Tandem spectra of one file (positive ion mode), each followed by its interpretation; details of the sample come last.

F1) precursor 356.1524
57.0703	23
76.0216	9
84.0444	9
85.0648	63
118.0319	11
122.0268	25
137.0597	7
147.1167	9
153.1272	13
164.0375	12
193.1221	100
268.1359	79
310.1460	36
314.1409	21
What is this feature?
Ion C17H26NO5S+, likely [M+H]+ of C17H25NO5S; structure open. (p = 0.91). Retention 4.3 min.
Assigned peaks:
- m/z 57.0703 C4H9+
- m/z 76.0216 C2H6NS+
- m/z 84.0444 C4H6NO+
- m/z 85.0648 C5H9O+
- m/z 118.0319 C4H8NOS+
- m/z 122.0268 C3H8NO2S+
- m/z 137.0597 C8H9O2+
- m/z 147.1167 C11H15+
- m/z 153.1272 C10H17O+
- m/z 164.0375 C5H10NO3S+
- m/z 193.1221 C12H17O2+
- m/z 268.1359 C14H22NO2S+ (loss of C3H4O3)
- m/z 310.1460 C16H24NO3S+ (loss of CH2O2)
- m/z 314.1409 C15H24NO4S+ (loss of C2H2O)
Candidates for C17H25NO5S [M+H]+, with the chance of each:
- 11% CCCC=C1OC(=O)C2C(SCC(NC(C)=O)C(=O)O)CCCC12 (in silico)
- 89% none of these

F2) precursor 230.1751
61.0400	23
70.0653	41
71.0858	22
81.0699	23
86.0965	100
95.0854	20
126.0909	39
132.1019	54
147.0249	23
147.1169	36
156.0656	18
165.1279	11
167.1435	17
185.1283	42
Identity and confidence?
Ion C12H24NO3+, likely [M+H]+ of C12H23NO3; structure open. (p = 0.92). Retention 4.4 min.
Assigned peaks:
- m/z 70.0653 C4H8N+
- m/z 71.0858 C5H11+
- m/z 81.0699 C6H9+
- m/z 86.0965 C5H12N+
- m/z 95.0854 C7H11+
- m/z 126.0909 C7H12NO+
- m/z 132.1019 C6H14NO2+ (loss of C6H10O)
- m/z 147.1169 C11H15+ (loss of CH9NO3)
- m/z 165.1279 C11H17O+ (loss of CH7NO2)
- m/z 167.1435 C11H19O+ (loss of CH5NO2)

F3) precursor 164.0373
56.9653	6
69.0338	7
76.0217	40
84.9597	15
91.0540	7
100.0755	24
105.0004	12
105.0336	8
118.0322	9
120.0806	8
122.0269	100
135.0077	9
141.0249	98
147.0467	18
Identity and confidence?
Ion C5H10NO3S+, likely [M+H]+ of C5H9NO3S; structure open. (p = 0.96). Retention 4.4 min.
Assigned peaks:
- m/z 69.0338 C4H5O+ (loss of CH5NO2S)
- m/z 76.0217 C2H6NS+ (loss of C3H4O3)
- m/z 100.0755 C5H10NO+ (loss of O2S)
- m/z 105.0004 C3H5O2S+ (loss of C2H5NO)
- m/z 118.0322 C4H8NOS+ (loss of CH2O2)
- m/z 122.0269 C3H8NO2S+ (loss of C2H2O)
Candidates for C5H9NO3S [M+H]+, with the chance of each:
- 21% N-acetyl-l-cysteine, CC(=O)NC(CS)C(=O)O
- 7% S-Acetyl-Cysteine, CC(=O)SCC(N)C(=O)O
- 72% none of these

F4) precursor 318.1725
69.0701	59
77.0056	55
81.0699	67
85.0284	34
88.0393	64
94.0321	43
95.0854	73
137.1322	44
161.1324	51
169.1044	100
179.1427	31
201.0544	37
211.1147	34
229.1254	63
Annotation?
Ion C15H28NO4S+, likely [M+H]+ of C15H27NO4S; structure open. Likely class: Carboxylic acids and derivatives. (p = 0.74). Retention 4.3 min.
Assigned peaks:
- m/z 69.0701 C5H9+
- m/z 77.0056 C2H5OS+
- m/z 81.0699 C6H9+
- m/z 85.0284 C4H5O2+
- m/z 88.0393 C3H6NO2+
- m/z 94.0321 C2H8NOS+
- m/z 95.0854 C7H11+
- m/z 137.1322 C10H17+
- m/z 161.1324 C12H17+
- m/z 169.1044 C10H17S+
- m/z 179.1427 C12H19O+
- m/z 211.1147 C12H19OS+
- m/z 229.1254 C12H21O2S+ (loss of C3H7NO2)
Candidates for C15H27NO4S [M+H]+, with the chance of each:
- 5% CCCCCCC=CCC(CC(=O)O)SCC(N)C(=O)O (in silico)
- 5% CCCCCCCC1CC(SCC(N)C(=O)O)CC(=O)O1 (in silico)
- 90% none of these

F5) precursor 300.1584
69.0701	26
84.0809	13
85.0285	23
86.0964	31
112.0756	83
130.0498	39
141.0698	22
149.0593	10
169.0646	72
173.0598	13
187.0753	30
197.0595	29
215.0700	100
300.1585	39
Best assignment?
Ion C18H22NO3+, likely [M+H]+ of C18H21NO3; structure open. (p = 0.96). Retention 4.3 min.
Assigned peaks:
- m/z 69.0701 C5H9+
- m/z 84.0809 C5H10N+
- m/z 85.0285 C4H5O2+
- m/z 86.0964 C5H12N+
- m/z 112.0756 C6H10NO+
- m/z 130.0498 C5H8NO3+
- m/z 141.0698 C11H9+
- m/z 149.0593 C9H9O2+
- m/z 169.0646 C12H9O+
- m/z 173.0598 C11H9O2+
- m/z 187.0753 C12H11O2+
- m/z 197.0595 C13H9O2+
- m/z 215.0700 C13H11O3+ (loss of C5H11N)
- m/z 300.1585 C18H22NO3+ precursor
Candidates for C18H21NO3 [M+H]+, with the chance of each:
- 45% O=C(C=CC=CC=Cc1ccc(O)c(O)c1)N1CCCCC1
- 9% O=C(CC=CC=Cc1ccc2c(c1)OCO2)N1CCCCC1
- 46% none of these

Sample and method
Organism: Homo sapiens
MS platform: Q Exactive
Preparation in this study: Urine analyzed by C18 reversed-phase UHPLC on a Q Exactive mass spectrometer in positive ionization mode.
Method: C18 RP-UHPLC positive mode, Q Exactive
Material: urine
Clinical group: type 1 diabetes
Data set: SEED Grants - - Urine
